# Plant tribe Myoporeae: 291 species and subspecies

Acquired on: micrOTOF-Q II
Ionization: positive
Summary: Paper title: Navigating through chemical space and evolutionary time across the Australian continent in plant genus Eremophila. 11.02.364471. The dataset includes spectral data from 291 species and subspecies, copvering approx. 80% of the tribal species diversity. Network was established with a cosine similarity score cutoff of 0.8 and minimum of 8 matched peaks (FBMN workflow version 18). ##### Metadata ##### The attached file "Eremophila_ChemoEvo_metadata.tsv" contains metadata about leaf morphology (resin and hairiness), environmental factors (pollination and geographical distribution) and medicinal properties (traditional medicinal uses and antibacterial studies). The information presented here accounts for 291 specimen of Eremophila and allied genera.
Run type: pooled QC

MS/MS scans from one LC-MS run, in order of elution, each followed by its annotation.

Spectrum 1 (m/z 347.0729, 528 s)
**dominant (50-100%)** 347.075 [precursor], 332.051
**major (15-50%)** 331.045 [C16H11O8+], 314.041, 289.032 [C14H9O7+]
**minor (4-15%)** 333.057, 332.187, 331.126, 318.064, 317.035, 315.048 [C16H11O7+], 300.058, 297.032, 286.053, 149.120, 135.048
Which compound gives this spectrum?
C17H15O8+; most likely C17H14O8 as [M+H]+. No structure assigned. Likely class: Flavonoids. (p = 0.96).
Chance of each structure for C17H14O8 [M+H]+: 0.30 Axillarin, COc1c(O)cc2oc(-c3ccc(O)c(O)c3)c(OC)c(=O)c2c1O; 0.70 other

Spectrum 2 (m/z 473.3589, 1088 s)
**dominant (50-100%)** 427.355 [C29H47O2+]
**major (15-50%)** 428.362, 207.180, 203.176, 189.166 [C14H21+]
**minor (4-15%)** 437.352, 425.342 [C29H45O2+], 303.223, 302.220, 247.170 [C16H23O2+], 229.201, 205.157 [C14H21O+], 201.165 [C15H21+], 191.173, 161.132 [C12H17+], 149.133 [C11H17+], 135.117 [C10H15+], 107.083
What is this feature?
Composition C30H49O4+; not identified further. Likely class: Prenol lipids. (p = 0.97).
Chance of each structure for C30H48O4 [M+H]+: 0.10 Maslinic acid, CC1(C)CCC2(C(=O)O)CCC3(C)C(=CCC4C5(C)CC(O)C(O)C(C)(C)C5CCC43C)C2C1; 0.06 Hederagenin, CC1(C)CCC2(C(=O)O)CCC3(C)C(=CCC4C5(C)CCC(O)C(C)(CO)C5CCC43C)C2C1; 0.03 Corosolic acid, CC1CCC2(C(=O)O)CCC3(C)C(=CCC4C5(C)CC(O)C(O)C(C)(C)C5CCC43C)C2C1C; 0.81 other

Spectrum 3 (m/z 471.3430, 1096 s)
**dominant (50-100%)** 235.169 [C15H23O2+]
**minor (4-15%)** 453.341, 427.359 [C29H47O2+], 426.350, 425.323, 237.171, 236.175, 217.164, 205.183, 191.184, 189.167, 149.133 [C11H17+], 135.119, 109.102 [C8H13+], 107.090
**trace (0-4%)** 301.215, 275.266, 137.097
Identity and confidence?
Composition C30H47O4+; not identified further. (p = 0.93).
Chance of each structure for C30H46O4 [M+H]+: 0.26 enoxolone, CC1(C(=O)O)CCC2(C)CCC3(C)C(=CC(=O)C4C5(C)CCC(O)C(C)(C)C5CCC43C)C2C1; 0.74 other

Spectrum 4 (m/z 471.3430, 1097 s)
**dominant (50-100%)** 235.171 [C15H23O2+]
**minor (4-15%)** 471.338, 453.331 [C30H45O3+], 426.346, 425.346 [C29H45O2+], 236.177, 233.188 [C16H25O+], 217.162, 209.188 [C14H25O+], 203.177 [C15H23+], 191.180 [C14H23+], 189.162 [C14H21+], 175.153, 163.151, 147.122, 119.085 [C9H11+], 109.100 [C8H13+], 107.084 [C8H11+]
Annotation?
Composition C30H47O4+; not identified further. (p = 0.98)
